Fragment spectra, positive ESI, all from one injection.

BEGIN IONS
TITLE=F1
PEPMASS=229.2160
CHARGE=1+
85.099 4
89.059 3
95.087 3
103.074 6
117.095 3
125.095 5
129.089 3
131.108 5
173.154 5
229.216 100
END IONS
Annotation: Likely formula C14H28O2 ([M+H]+, ion C14H29O2+). Class: Fatty Acyls. Retention 421 s.
Peaks: 229.216: C14H29O2+ precursor; 173.154: C10H21O2+ loss of C4H8; 131.108: C7H15O2+ loss of C7H14; 125.095: C8H13O+; 103.074: C5H11O2+; 95.087: C7H11+; 85.099: C6H13+
Structure candidates for C14H28O2 [M+H]+, most likely first: Dodecyl acetate, CCCCCCCCCCCCOC(C)=O: 21%; Ethyl dodecanoate, CCCCCCCCCCCC(=O)OCC: 13%; Methyl tridecanoate, CCCCCCCCCCCCC(=O)OC: 10%; other: 56%

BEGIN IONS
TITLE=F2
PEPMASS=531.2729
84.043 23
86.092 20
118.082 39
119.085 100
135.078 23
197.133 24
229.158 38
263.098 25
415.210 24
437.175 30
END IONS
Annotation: Not annotated. Retention 313 s.

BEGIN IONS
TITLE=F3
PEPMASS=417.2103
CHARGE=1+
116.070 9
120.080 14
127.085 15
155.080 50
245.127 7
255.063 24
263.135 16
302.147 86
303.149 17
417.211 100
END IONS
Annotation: Likely formula C21H28N4O5 ([M+H]+, ion C21H29N4O5+). Class: Polypeptides. Retention 156 s.
Peaks: 417.211: C21H29N4O5+ precursor; 302.147: C16H20N3O3+; 263.135: C9H19N4O5+; 255.063: C15H11O4+; 245.127: C14H17N2O2+; 155.080: C7H11N2O2+; 127.085: C6H11N2O+; 120.080: C8H10N+; 116.070: C5H10NO2+
Structure candidates for C21H28N4O5 [M+H]+, most likely first: NCC(=O)N1CCCC1C(=O)NC(Cc1ccccc1)C(=O)N1CCCC1C(=O)O (in silico): 16%; other: 84%

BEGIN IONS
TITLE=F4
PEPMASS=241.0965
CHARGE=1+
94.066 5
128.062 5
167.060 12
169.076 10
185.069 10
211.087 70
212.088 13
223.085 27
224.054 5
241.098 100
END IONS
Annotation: Likely formula C14H12N2O2 ([M+H]+, ion C14H13N2O2+). Retention 224 s.
Peaks: 241.098: C14H13N2O2+ precursor; 223.085: C14H11N2O+ loss of H2O; 211.087: C13H11N2O+ loss of CH2O; 185.069: C11H9N2O+ loss of C3H4O; 169.076: C11H9N2+ loss of C3H4O2; 167.060: C11H7N2+ loss of C3H6O2; 94.066: C6H8N+
Structure candidates for C14H12N2O2 [M+H]+, most likely first: 3-hydroxy-1-(9H-pyrido[3,4-b]indol-1-yl)propan-1-one, O=C(CCO)c1nccc2c1[nH]c1ccccc12 (in silico): 21%; other: 79%

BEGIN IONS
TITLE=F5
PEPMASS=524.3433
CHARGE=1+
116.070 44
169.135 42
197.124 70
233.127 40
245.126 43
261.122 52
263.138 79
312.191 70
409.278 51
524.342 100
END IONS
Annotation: Likely formula C26H45N5O6 ([M+H]+, ion C26H46N5O6+). Class: Polypeptides. Retention 175 s.
Peaks: 524.342: C26H46N5O6+ precursor; 409.278: C21H37N4O4+; 312.191: C15H26N3O4+; 263.138: C14H19N2O3+; 233.127: C13H17N2O2+; 197.124: C5H17N4O4+; 169.135: C9H17N2O+; 116.070: C5H10NO2+

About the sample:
Organism or sample type: Staphylococcus intermedius
Instrument: maXis
Preparation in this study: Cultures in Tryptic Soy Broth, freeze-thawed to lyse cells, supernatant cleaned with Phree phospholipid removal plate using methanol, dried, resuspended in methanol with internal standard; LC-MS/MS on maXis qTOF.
Material: bacterial culture supernatant extract
Medium: Tryptic Soy Broth
Setting: healthy human skin isolate
Extract: methanol
Title: Staphylococcus healthy skin isolates
